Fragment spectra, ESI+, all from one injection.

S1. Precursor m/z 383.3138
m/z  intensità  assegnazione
329.2674  493  C19H37O4+ (loss of C4H6)
324.3326  263
311.2566  999  C19H35O3+ (loss of C4H8O)
293.2462  776  C19H33O2+ (loss of C4H10O2)
275.2357  440
265.2515  625  C18H33O+ (loss of C5H10O3)
247.2409  746  C18H31+ (loss of C5H12O4)
167.1423  266  C11H19O+
163.1476  343  C12H19+
153.1268  333  C10H17O+
149.1320  445  C11H17+
139.1112  337  C9H15O+
135.1163  551  C10H15+
123.1163  297  C9H15+
121.1006  492  C9H13+
109.1006  579  C8H13+
97.1005  338  C7H13+
95.0849  629  C7H11+
Composition C23H43O4+; not identified further. Confidence 0.98. RT = 35.1 min

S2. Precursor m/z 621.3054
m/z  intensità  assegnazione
621.3083  999  C33H51O7P2+ precursor
565.2463  86  C29H43O7P2+ (loss of C4H8)
509.1833  726  C25H35O7P2+ (loss of C8H16)
453.1211  327  C21H27O7P2+ (loss of C12H24)
433.1526  261  C19H31O7P2+ (loss of C14H20)
397.0587  45  C17H19O7P2+
377.0905  41  C15H23O7P2+
335.1760  185  C19H28O3P+
297.1243  35  C15H22O4P+
279.1135  340  C15H20O3P+
271.2049  283  C19H27O+
243.1736  49  C17H23O+
241.1945  27
223.0512  245  C11H12O3P+
215.1423  165  C15H19O+
213.1634  61  C16H21+
193.0408  42
159.0799  47  C11H11O+
Ion C33H51O7P2+, likely [M+H]+ of C33H50O7P2; structure open. Confidence 0.96. RT = 37.9 min.
Possible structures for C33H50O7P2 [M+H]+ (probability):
- CC(C)(C)c1ccc(OP2OCC3(CO2)COP(=O)(Oc2ccc(C(C)(C)C)cc2C(C)(C)C)OC3)c(C(C)(C)C)c1 (0.30)
- CC(C)(C)c1ccc(OP2(=O)OCC3(CO2)COP(=O)(c2ccc(C(C)(C)C)cc2C(C)(C)C)OC3)c(C(C)(C)C)c1 (in silico) (0.04)
- something else (0.66)

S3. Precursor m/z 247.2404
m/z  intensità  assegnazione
247.2410  999  C18H31+ precursor
206.9763  44
205.1947  20  C15H25+ (loss of C3H6)
191.1787  41  C14H23+ (loss of C4H8)
177.1631  54  C13H21+ (loss of C5H10)
165.1632  19  C12H21+ (loss of C6H10)
163.1476  86  C12H19+ (loss of C6H12)
151.1471  20  C11H19+ (loss of C7H12)
149.1320  137  C11H17+ (loss of C7H14)
137.1322  15  C10H17+ (loss of C8H14)
135.1163  154  C10H15+ (loss of C8H16)
123.1164  17  C9H15+ (loss of C9H16)
121.1007  105  C9H13+ (loss of C9H18)
109.1006  33  C8H13+ (loss of C10H18)
107.0850  40  C8H11+ (loss of C10H20)
97.1004  9  C7H13+ (loss of C11H18)
95.0849  36  C7H11+ (loss of C11H20)
93.0693  24  C7H9+ (loss of C11H22)
Composition C18H31+; not identified further. Confidence 1.00. RT = 38.7 min

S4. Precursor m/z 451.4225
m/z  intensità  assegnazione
451.4237  999  C28H55N2O2+ precursor
434.3973  61  C28H52NO2+ (loss of NH3)
433.4133  194  C28H53N2O+ (loss of H2O)
423.4295  72  C27H55N2O+ (loss of CO)
416.3882  15
268.2982  15
183.1484  470  C10H19N2O+
166.1219  145  C10H16NO+
149.0954  11
148.1114  22  C10H14N+
138.1269  16
Composition C28H55N2O2+; not identified further. Confidence 0.94. RT = 38.5 min

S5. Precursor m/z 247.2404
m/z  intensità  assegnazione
247.2409  999  C18H31+ precursor
206.9761  34
205.1938  24  C15H25+ (loss of C3H6)
191.1788  45  C14H23+ (loss of C4H8)
177.1631  57  C13H21+ (loss of C5H10)
165.1629  22  C12H21+ (loss of C6H10)
163.1476  89  C12H19+ (loss of C6H12)
151.1476  21  C11H19+ (loss of C7H12)
149.1319  132  C11H17+ (loss of C7H14)
137.1319  9  C10H17+ (loss of C8H14)
135.1163  165  C10H15+ (loss of C8H16)
123.1163  17  C9H15+ (loss of C9H16)
121.1007  103  C9H13+ (loss of C9H18)
109.1006  37  C8H13+ (loss of C10H18)
107.0849  44  C8H11+ (loss of C10H20)
97.1003  13  C7H13+ (loss of C11H18)
95.0849  41  C7H11+ (loss of C11H20)
93.0691  19  C7H9+ (loss of C11H22)
Composition C18H31+; not identified further. Confidence 1.00. RT = 36.8 min

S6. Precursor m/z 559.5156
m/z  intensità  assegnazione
559.5217  177  C36H67N2O2+ precursor
542.4905  999  C36H64NO2+ (loss of NH3)
525.4642  518
524.4808  379  C36H62NO+ (loss of H2O + NH3)
507.4536  151
430.4027  174  C29H52NO+ (loss of C7H15NO)
416.3869  360  C28H50NO+ (loss of C8H17NO)
413.3752  48  C29H49O+ (loss of C7H18N2O)
402.3704  104  C27H48NO+ (loss of C9H19NO)
399.3602  69  C28H47O+ (loss of C8H20N2O)
388.3560  45  C26H46NO+ (loss of C10H21NO)
263.2356  45  C18H31O+
261.2202  57  C18H29O+
245.2254  46  C18H29+
161.1318  44  C12H17+
135.1164  49  C10H15+
109.1007  48  C8H13+
95.0849  53  C7H11+
Tentative composition C36H67N2O2+. Confidence 0.81. RT = 39.6 min

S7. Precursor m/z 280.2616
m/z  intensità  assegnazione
280.2625  999  C18H34NO+ precursor
263.2358  650  C18H31O+ (loss of NH3)
245.2254  409  C18H29+ (loss of H2O + NH3)
179.1788  56  C13H23+ (loss of C5H11NO)
165.1633  62  C12H21+ (loss of C6H13NO)
163.1477  43  C12H19+ (loss of C6H15NO)
161.1320  39
156.1378  38  C9H18NO+ (loss of C9H16)
151.1477  46  C11H19+ (loss of C7H15NO)
149.1320  54  C11H17+ (loss of C7H17NO)
142.1221  40  C8H16NO+ (loss of C10H18)
137.1321  36  C10H17+ (loss of C8H17NO)
135.1163  39  C10H15+ (loss of C8H19NO)
128.1065  44  C7H14NO+ (loss of C11H20)
123.1164  53  C9H15+ (loss of C9H19NO)
114.0908  42  C6H12NO+ (loss of C12H22)
109.1006  69  C8H13+ (loss of C10H21NO)
95.0849  59  C7H11+ (loss of C11H23NO)
Composition C18H34NO+; not identified further. Confidence 1.00. RT = 36.9 min

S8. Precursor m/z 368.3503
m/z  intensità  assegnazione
368.3515  699  C23H46NO2+ precursor
350.3398  51  C23H44NO+ (loss of H2O)
340.3556  68  C22H46NO+ (loss of CO)
310.3090  181  C20H40NO+ (loss of C3H6O)
298.3091  999  C19H40NO+ (loss of C4H6O)
282.3141  360  C19H40N+ (loss of C4H6O2)
270.3150  47  C18H40N+ (loss of C5H6O2)
206.9766  21
128.9532  31
99.0437  28
Composition C23H46NO2+; not identified further. Confidence 0.99. RT = 34.1 min

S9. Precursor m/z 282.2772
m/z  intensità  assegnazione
282.2780  999  C18H36NO+ precursor
265.2518  322  C18H33O+ (loss of NH3)
247.2412  358  C18H31+ (loss of H2O + NH3)
177.1631  51
163.1477  68
156.1379  49  C9H18NO+ (loss of C9H18)
149.1321  105  C11H17+ (loss of C7H19NO)
142.1222  62  C8H16NO+ (loss of C10H20)
135.1164  112  C10H15+ (loss of C8H21NO)
128.1066  84  C7H14NO+ (loss of C11H22)
121.1008  69  C9H13+ (loss of C9H23NO)
114.0909  96  C6H12NO+ (loss of C12H24)
111.1163  95  C8H15+ (loss of C10H21NO)
111.0800  48  C7H11O+ (loss of C11H25N)
109.1007  69  C8H13+ (loss of C10H23NO)
100.0751  55  C5H10NO+ (loss of C13H26)
97.1006  126  C7H13+ (loss of C11H23NO)
95.0850  81  C7H11+ (loss of C11H25NO)
C18H35NO, seen as [M+H]+: FA 18:1 amide. RT = 34.9 min

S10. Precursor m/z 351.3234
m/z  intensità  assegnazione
334.3192  433
333.3130  999  C23H41O+ (loss of H2O)
316.3067  262
315.3003  261
277.2163  260
268.8900  254
179.1786  226  C13H23+ (loss of C10H20O2)
165.1630  204  C12H21+ (loss of C11H22O2)
151.1477  406  C11H19+
137.1325  415  C10H17+
135.1167  238  C10H15+
128.9531  421
125.0963  185  C8H13O+
123.1164  678  C9H15+
111.1161  359  C8H15+
109.1006  920  C8H13+
97.1008  655  C7H13+
95.0848  555  C7H11+
Level 4: C23H43O2+. RT = 35.9 min

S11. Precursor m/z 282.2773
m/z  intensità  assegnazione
282.2781  999  C18H36NO+ precursor
265.2519  316  C18H33O+ (loss of NH3)
247.2412  355  C18H31+ (loss of H2O + NH3)
163.1478  68
156.1378  50  C9H18NO+ (loss of C9H18)
149.1321  100  C11H17+ (loss of C7H19NO)
142.1223  61  C8H16NO+ (loss of C10H20)
135.1165  105  C10H15+ (loss of C8H21NO)
128.1066  84  C7H14NO+ (loss of C11H22)
125.0957  51  C8H13O+ (loss of C10H23N)
121.1008  63  C9H13+ (loss of C9H23NO)
114.0909  100  C6H12NO+ (loss of C12H24)
111.1163  95  C8H15+ (loss of C10H21NO)
111.0800  48  C7H11O+ (loss of C11H25N)
109.1007  68  C8H13+ (loss of C10H23NO)
100.0751  53  C5H10NO+ (loss of C13H26)
97.1006  124  C7H13+ (loss of C11H23NO)
95.0850  76  C7H11+ (loss of C11H25NO)
[M+H]+ of FA 18:1 amide, C18H35NO; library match, given at the level the spectrum supports. RT = 36.0 min

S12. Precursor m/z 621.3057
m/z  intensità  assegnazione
621.3077  999  C33H51O7P2+ precursor
565.2474  64  C29H43O7P2+ (loss of C4H8)
509.1830  580  C25H35O7P2+ (loss of C8H16)
453.1206  253  C21H27O7P2+ (loss of C12H24)
433.1521  250  C19H31O7P2+ (loss of C14H20)
397.0581  33  C17H19O7P2+
377.0905  39  C15H23O7P2+
335.1757  205  C19H28O3P+
297.1239  28  C15H22O4P+
279.1133  305  C15H20O3P+
271.2047  311  C19H27O+
243.1733  51  C17H23O+
223.0510  207  C11H12O3P+
215.1423  160  C15H19O+
213.1633  61  C16H21+
193.0408  41
159.0800  51  C11H11O+
147.1165  27  C11H15+
Ion C33H51O7P2+, likely [M+H]+ of C33H50O7P2; structure open. Confidence 0.96. RT = 39.1 min.
Possible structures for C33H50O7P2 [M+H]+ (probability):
- CC(C)(C)c1ccc(OP2OCC3(CO2)COP(=O)(Oc2ccc(C(C)(C)C)cc2C(C)(C)C)OC3)c(C(C)(C)C)c1 (0.30)
- CC(C)(C)c1ccc(OP2(=O)OCC3(CO2)COP(=O)(c2ccc(C(C)(C)C)cc2C(C)(C)C)OC3)c(C(C)(C)C)c1 (in silico) (0.04)
- something else (0.66)

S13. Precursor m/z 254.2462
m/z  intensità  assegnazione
254.2471  999  C16H32NO+ precursor
237.2207  238  C16H29O+ (loss of NH3)
219.2102  266  C16H27+ (loss of H2O + NH3)
170.1537  25  C10H20NO+ (loss of C6H12)
163.1478  37
156.1380  28  C9H18NO+ (loss of C7H14)
149.1322  54
142.1223  32  C8H16NO+ (loss of C8H16)
137.1322  26  C10H17+ (loss of C6H15NO)
135.1165  52  C10H15+ (loss of C6H17NO)
128.1067  42  C7H14NO+ (loss of C9H18)
123.1165  32  C9H15+ (loss of C7H17NO)
121.1008  29  C9H13+ (loss of C7H19NO)
114.0909  49  C6H12NO+ (loss of C10H20)
109.1008  29  C8H13+ (loss of C8H19NO)
100.0752  27  C5H10NO+ (loss of C11H22)
97.1006  47  C7H13+ (loss of C9H19NO)
95.0850  27  C7H11+ (loss of C9H21NO)
Ion C16H32NO+, likely [M+H]+ of C16H31NO; structure open. Confidence 0.91. RT = 35.7 min

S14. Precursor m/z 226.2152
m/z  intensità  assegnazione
226.2157  999  C14H28NO+ precursor
209.1894  228  C14H25O+ (loss of NH3)
191.1788  259  C14H23+ (loss of H2O + NH3)
167.1535  43
156.1378  20  C9H18NO+ (loss of C5H10)
149.1324  25  C11H17+ (loss of C3H11NO)
142.1223  22  C8H16NO+ (loss of C6H12)
135.1164  47
128.1065  35  C7H14NO+ (loss of C7H14)
125.0954  18  C8H13O+ (loss of C6H15N)
123.1163  19  C9H15+ (loss of C5H13NO)
121.1009  30  C9H13+ (loss of C5H15NO)
114.0906  50  C6H12NO+ (loss of C8H16)
111.1164  33  C8H15+ (loss of C6H13NO)
109.1006  33  C8H13+ (loss of C6H15NO)
100.0753  21  C5H10NO+ (loss of C9H18)
97.1005  25  C7H13+ (loss of C7H15NO)
95.0849  31  C7H11+ (loss of C7H17NO)
Composition C14H28NO+; not identified further. Confidence 0.92. RT = 34.7 min

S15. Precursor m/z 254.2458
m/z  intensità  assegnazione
254.2470  999  C16H32NO+ precursor
237.2205  243  C16H29O+ (loss of NH3)
219.2100  259  C16H27+ (loss of H2O + NH3)
170.1533  24  C10H20NO+ (loss of C6H12)
163.1476  36
156.1378  28  C9H18NO+ (loss of C7H14)
149.1320  51
142.1222  33  C8H16NO+ (loss of C8H16)
135.1164  52  C10H15+ (loss of C6H17NO)
128.1066  45  C7H14NO+ (loss of C9H18)
123.1164  35  C9H15+ (loss of C7H17NO)
121.1007  30  C9H13+ (loss of C7H19NO)
114.0909  48  C6H12NO+ (loss of C10H20)
111.1163  27  C8H15+ (loss of C8H17NO)
109.1007  32  C8H13+ (loss of C8H19NO)
100.0751  26  C5H10NO+ (loss of C11H22)
97.1006  46  C7H13+ (loss of C9H19NO)
95.0849  30  C7H11+ (loss of C9H21NO)
Ion C16H32NO+, likely [M+H]+ of C16H31NO; structure open. Confidence 0.91. RT = 38.0 min

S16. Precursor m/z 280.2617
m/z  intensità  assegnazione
280.2626  999  C18H34NO+ precursor
263.2360  648  C18H31O+ (loss of NH3)
245.2256  400  C18H29+ (loss of H2O + NH3)
179.1789  51  C13H23+ (loss of C5H11NO)
165.1633  63  C12H21+ (loss of C6H13NO)
163.1477  39  C12H19+ (loss of C6H15NO)
161.1321  38
151.1477  41  C11H19+ (loss of C7H15NO)
149.1321  51  C11H17+ (loss of C7H17NO)
147.1165  39  C11H15+ (loss of C7H19NO)
142.1222  39  C8H16NO+ (loss of C10H18)
137.1321  37  C10H17+ (loss of C8H17NO)
135.1164  39  C10H15+ (loss of C8H19NO)
128.1066  40  C7H14NO+ (loss of C11H20)
123.1164  48  C9H15+ (loss of C9H19NO)
114.0909  38  C6H12NO+ (loss of C12H22)
109.1007  62  C8H13+ (loss of C10H21NO)
95.0850  53  C7H11+ (loss of C11H23NO)
Composition C18H34NO+; not identified further. Confidence 1.00. RT = 33.6 min

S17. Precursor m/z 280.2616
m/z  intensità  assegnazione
280.2624  999  C18H34NO+ precursor
263.2358  639  C18H31O+ (loss of NH3)
245.2254  394  C18H29+ (loss of H2O + NH3)
184.1690  37  C11H22NO+ (loss of C7H12)
179.1788  49  C13H23+ (loss of C5H11NO)
175.1476  36
165.1633  56  C12H21+ (loss of C6H13NO)
163.1476  40  C12H19+ (loss of C6H15NO)
161.1321  36
151.1476  44  C11H19+ (loss of C7H15NO)
149.1321  50  C11H17+ (loss of C7H17NO)
137.1321  35  C10H17+ (loss of C8H17NO)
135.1163  40  C10H15+ (loss of C8H19NO)
128.1066  42  C7H14NO+ (loss of C11H20)
123.1163  47  C9H15+ (loss of C9H19NO)
114.0908  38  C6H12NO+ (loss of C12H22)
109.1007  63  C8H13+ (loss of C10H21NO)
95.0849  58  C7H11+ (loss of C11H23NO)
Composition C18H34NO+; not identified further. Likely class: Fatty Acyls. Confidence 1.00. RT = 34.6 min

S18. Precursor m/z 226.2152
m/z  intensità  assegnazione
226.2156  999  C14H28NO+ precursor
209.1893  217  C14H25O+ (loss of NH3)
191.1788  246  C14H23+ (loss of H2O + NH3)
167.1533  44
156.1382  19  C9H18NO+ (loss of C5H10)
149.1320  29  C11H17+ (loss of C3H11NO)
142.1223  25  C8H16NO+ (loss of C6H12)
139.1113  19  C9H15O+ (loss of C5H13N)
135.1164  47
128.1066  36  C7H14NO+ (loss of C7H14)
121.1008  35  C9H13+ (loss of C5H15NO)
114.0908  48  C6H12NO+ (loss of C8H16)
111.1162  38  C8H15+ (loss of C6H13NO)
111.0797  21  C7H11O+ (loss of C7H17N)
109.1007  35  C8H13+ (loss of C6H15NO)
100.0751  23  C5H10NO+ (loss of C9H18)
97.1006  43  C7H13+ (loss of C7H15NO)
95.0849  38  C7H11+ (loss of C7H17NO)
Composition C14H28NO+; not identified further. Confidence 0.92. RT = 36.2 min

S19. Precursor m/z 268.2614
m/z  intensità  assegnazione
268.2624  999  C17H34NO+ precursor
251.2360  182  C17H31O+ (loss of NH3)
237.9201  38
233.2256  179  C17H29+ (loss of H2O + NH3)
227.9247  43
177.1630  25
163.1477  31
156.1380  22  C9H18NO+ (loss of C8H16)
149.1320  37
142.1220  29  C8H16NO+ (loss of C9H18)
135.1163  44  C10H15+ (loss of C7H19NO)
128.1066  34  C7H14NO+ (loss of C10H20)
121.1006  25  C9H13+ (loss of C8H21NO)
114.0909  42  C6H12NO+ (loss of C11H22)
111.1162  30  C8H15+ (loss of C9H19NO)
100.0750  23  C5H10NO+ (loss of C12H24)
97.1006  41  C7H13+ (loss of C10H21NO)
95.0848  29  C7H11+ (loss of C10H23NO)
Composition C17H34NO+; not identified further. Confidence 0.98. RT = 38.7 min

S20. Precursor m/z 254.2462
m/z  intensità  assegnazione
254.2469  999  C16H32NO+ precursor
237.2204  240  C16H29O+ (loss of NH3)
219.2099  249  C16H27+ (loss of H2O + NH3)
163.1477  39
156.1378  26  C9H18NO+ (loss of C7H14)
149.1320  52
142.1222  31  C8H16NO+ (loss of C8H16)
137.1320  25  C10H17+ (loss of C6H15NO)
135.1164  55  C10H15+ (loss of C6H17NO)
128.1066  42  C7H14NO+ (loss of C9H18)
123.1164  31  C9H15+ (loss of C7H17NO)
121.1008  29  C9H13+ (loss of C7H19NO)
114.0908  48  C6H12NO+ (loss of C10H20)
111.1163  24  C8H15+ (loss of C8H17NO)
109.1006  32  C8H13+ (loss of C8H19NO)
100.0751  26  C5H10NO+ (loss of C11H22)
97.1006  45  C7H13+ (loss of C9H19NO)
95.0849  28  C7H11+ (loss of C9H21NO)
Ion C16H32NO+, likely [M+H]+ of C16H31NO; structure open. Confidence 0.91. RT = 36.7 min

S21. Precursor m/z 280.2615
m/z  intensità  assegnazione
280.2624  999  C18H34NO+ precursor
263.2358  678  C18H31O+ (loss of NH3)
245.2254  393  C18H29+ (loss of H2O + NH3)
179.1789  53  C13H23+ (loss of C5H11NO)
175.1475  38
170.1534  37  C10H20NO+ (loss of C8H14)
165.1633  55  C12H21+ (loss of C6H13NO)
163.1477  39  C12H19+ (loss of C6H15NO)
161.1319  42
151.1478  46  C11H19+ (loss of C7H15NO)
149.1321  44  C11H17+ (loss of C7H17NO)
142.1221  39  C8H16NO+ (loss of C10H18)
135.1163  37  C10H15+ (loss of C8H19NO)
128.1065  42  C7H14NO+ (loss of C11H20)
123.1164  56  C9H15+ (loss of C9H19NO)
114.0909  38  C6H12NO+ (loss of C12H22)
109.1007  66  C8H13+ (loss of C10H21NO)
95.0849  54  C7H11+ (loss of C11H23NO)
Composition C18H34NO+; not identified further. Confidence 1.00. RT = 39.1 min

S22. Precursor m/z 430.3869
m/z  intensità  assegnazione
430.3899  707  C25H52NO4+ precursor
412.3782  51  C25H50NO3+ (loss of H2O)
311.2932  41  C20H39O2+ (loss of C5H13NO2)
297.2775  713  C19H37O2+ (loss of C6H15NO2)
174.1481  999  C9H20NO2+
156.1377  162  C9H18NO+
116.1066  32
98.9836  20
98.0957  31
Ion C25H52NO4+, likely [M+H]+ of C25H51NO4; structure open. Confidence 0.98. RT = 33.3 min.
Possible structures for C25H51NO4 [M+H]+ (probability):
- CCCCCCCCCCCCCCCC(=O)OC(C)CN(CC(C)O)CC(C)O (in silico) (0.17)
- something else (0.83)

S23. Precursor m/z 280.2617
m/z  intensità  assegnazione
280.2626  999  C18H34NO+ precursor
263.2360  655  C18H31O+ (loss of NH3)
245.2256  414  C18H29+ (loss of H2O + NH3)
184.1690  38  C11H22NO+ (loss of C7H12)
179.1788  50  C13H23+ (loss of C5H11NO)
175.1477  37
165.1633  56  C12H21+ (loss of C6H13NO)
163.1477  43  C12H19+ (loss of C6H15NO)
161.1321  38
151.1477  46  C11H19+ (loss of C7H15NO)
149.1321  46  C11H17+ (loss of C7H17NO)
142.1223  41  C8H16NO+ (loss of C10H18)
137.1322  37  C10H17+ (loss of C8H17NO)
128.1066  45  C7H14NO+ (loss of C11H20)
123.1164  54  C9H15+ (loss of C9H19NO)
114.0910  40  C6H12NO+ (loss of C12H22)
109.1007  65  C8H13+ (loss of C10H21NO)
95.0850  62  C7H11+ (loss of C11H23NO)
Composition C18H34NO+; not identified further. Confidence 1.00. RT = 35.7 min

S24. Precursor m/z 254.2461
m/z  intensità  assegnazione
254.2469  999  C16H32NO+ precursor
237.2205  250  C16H29O+ (loss of NH3)
219.2099  267  C16H27+ (loss of H2O + NH3)
170.1534  26  C10H20NO+ (loss of C6H12)
163.1477  39
149.1321  54
142.1221  32  C8H16NO+ (loss of C8H16)
137.1320  27  C10H17+ (loss of C6H15NO)
135.1164  55  C10H15+ (loss of C6H17NO)
128.1065  45  C7H14NO+ (loss of C9H18)
123.1163  31  C9H15+ (loss of C7H17NO)
121.1007  31  C9H13+ (loss of C7H19NO)
114.0908  51  C6H12NO+ (loss of C10H20)
111.1163  28  C8H15+ (loss of C8H17NO)
109.1006  31  C8H13+ (loss of C8H19NO)
100.0751  28  C5H10NO+ (loss of C11H22)
97.1005  49  C7H13+ (loss of C9H19NO)
95.0849  29  C7H11+ (loss of C9H21NO)
Ion C16H32NO+, likely [M+H]+ of C16H31NO; structure open. Confidence 0.91. RT = 34.3 min

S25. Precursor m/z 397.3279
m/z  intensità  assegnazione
397.3297  555  C24H45O4+ precursor
379.3193  162  C24H43O3+ (loss of H2O)
343.2828  539  C20H39O4+ (loss of C4H6)
325.2722  999  C20H37O3+ (loss of C4H8O)
307.2616  567  C20H35O2+ (loss of C4H10O2)
289.2515  252
279.2671  386  C19H35O+ (loss of C5H10O3)
261.2567  302  C19H33+ (loss of C5H12O4)
163.1475  125  C12H19+
153.1268  144  C10H17O+
149.1321  164  C11H17+
139.1112  130  C9H15O+
135.1162  197  C10H15+
123.1163  160  C9H15+
121.1008  163  C9H13+
109.1007  201  C8H13+
97.1005  144  C7H13+
95.0849  265  C7H11+
Composition C24H45O4+; not identified further. Confidence 0.95. RT = 39.2 min.
Possible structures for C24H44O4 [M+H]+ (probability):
- 1,6-dioxacyclohexacosane-7,26-dione, O=C1CCCCCCCCCCCCCCCCCCC(=O)OCCCCO1 (0.11)
- something else (0.89)

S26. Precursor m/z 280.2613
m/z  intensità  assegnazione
280.2626  999  C18H34NO+ precursor
263.2360  642  C18H31O+ (loss of NH3)
245.2255  398  C18H29+ (loss of H2O + NH3)
179.1788  49  C13H23+ (loss of C5H11NO)
175.1477  39
170.1534  34  C10H20NO+ (loss of C8H14)
165.1633  58  C12H21+ (loss of C6H13NO)
163.1477  40  C12H19+ (loss of C6H15NO)
161.1321  36
151.1477  41  C11H19+ (loss of C7H15NO)
149.1321  48  C11H17+ (loss of C7H17NO)
142.1222  39  C8H16NO+ (loss of C10H18)
135.1164  37  C10H15+ (loss of C8H19NO)
128.1066  39  C7H14NO+ (loss of C11H20)
123.1164  47  C9H15+ (loss of C9H19NO)
114.0909  36  C6H12NO+ (loss of C12H22)
109.1007  66  C8H13+ (loss of C10H21NO)
95.0850  57  C7H11+ (loss of C11H23NO)
Composition C18H34NO+; not identified further. Likely class: Fatty Acyls. Confidence 1.00. RT = 38.1 min

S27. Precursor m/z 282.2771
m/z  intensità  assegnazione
282.2780  999  C18H36NO+ precursor
265.2519  308  C18H33O+ (loss of NH3)
247.2412  342  C18H31+ (loss of H2O + NH3)
177.1632  48
163.1477  66
156.1378  49  C9H18NO+ (loss of C9H18)
149.1321  101  C11H17+ (loss of C7H19NO)
142.1222  61  C8H16NO+ (loss of C10H20)
135.1164  109  C10H15+ (loss of C8H21NO)
128.1066  82  C7H14NO+ (loss of C11H22)
125.0956  48  C8H13O+ (loss of C10H23N)
121.1008  64  C9H13+ (loss of C9H23NO)
114.0909  98  C6H12NO+ (loss of C12H24)
111.1163  93  C8H15+ (loss of C10H21NO)
109.1007  70  C8H13+ (loss of C10H23NO)
100.0751  56  C5H10NO+ (loss of C13H26)
97.1006  122  C7H13+ (loss of C11H23NO)
95.0849  72  C7H11+ (loss of C11H25NO)
C18H35NO, seen as [M+H]+: FA 18:1 amide. The chain is known only by its carbons and double bonds. RT = 38.9 min

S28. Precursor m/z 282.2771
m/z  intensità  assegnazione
282.2783  999  C18H36NO+ precursor
265.2521  307  C18H33O+ (loss of NH3)
247.2414  355  C18H31+ (loss of H2O + NH3)
163.1478  70
156.1380  47  C9H18NO+ (loss of C9H18)
149.1322  100  C11H17+ (loss of C7H19NO)
142.1223  59  C8H16NO+ (loss of C10H20)
135.1165  106  C10H15+ (loss of C8H21NO)
128.1067  85  C7H14NO+ (loss of C11H22)
125.0957  49  C8H13O+ (loss of C10H23N)
123.1165  47  C9H15+ (loss of C9H21NO)
121.1009  70  C9H13+ (loss of C9H23NO)
114.0910  97  C6H12NO+ (loss of C12H24)
111.1164  98  C8H15+ (loss of C10H21NO)
109.1008  67  C8H13+ (loss of C10H23NO)
100.0752  59  C5H10NO+ (loss of C13H26)
97.1007  126  C7H13+ (loss of C11H23NO)
95.0850  74  C7H11+ (loss of C11H25NO)
[M+H]+ of FA 18:1 amide, C18H35NO; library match, given at the level the spectrum supports. The chain is known only by its carbons and double bonds. RT = 37.8 min

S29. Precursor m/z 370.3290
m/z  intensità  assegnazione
370.3318  922  C22H44NO3+ precursor
352.3517  326
334.3091  247  C22H40NO+ (loss of 2 H2O)
328.3196  999  C20H42NO2+ (loss of C2H2O)
323.3306  72
305.3185  84
195.0352  119
141.1269  74  C9H17O+
137.1321  120  C10H17+
127.1109  116  C8H15O+
123.1164  212  C9H15+
113.0956  106  C7H13O+
111.1162  272  C8H15+
109.1006  324  C8H13+
102.0908  94  C5H12NO+
99.0798  84  C6H11O+
97.1005  434  C7H13+
95.0849  352  C7H11+
Ion C22H44NO3+, likely [M+H]+ of C22H43NO3; structure open. Confidence 0.93. RT = 33.6 min

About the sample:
Source: Homo sapiens
Acquired on: LTQ Orbitrap Velos
Sample metadata: method: lipidomics, positive mode; material: Calu-3 2B4 cells; treatment: icMERS-CoV infection; time: 18 hours
Project: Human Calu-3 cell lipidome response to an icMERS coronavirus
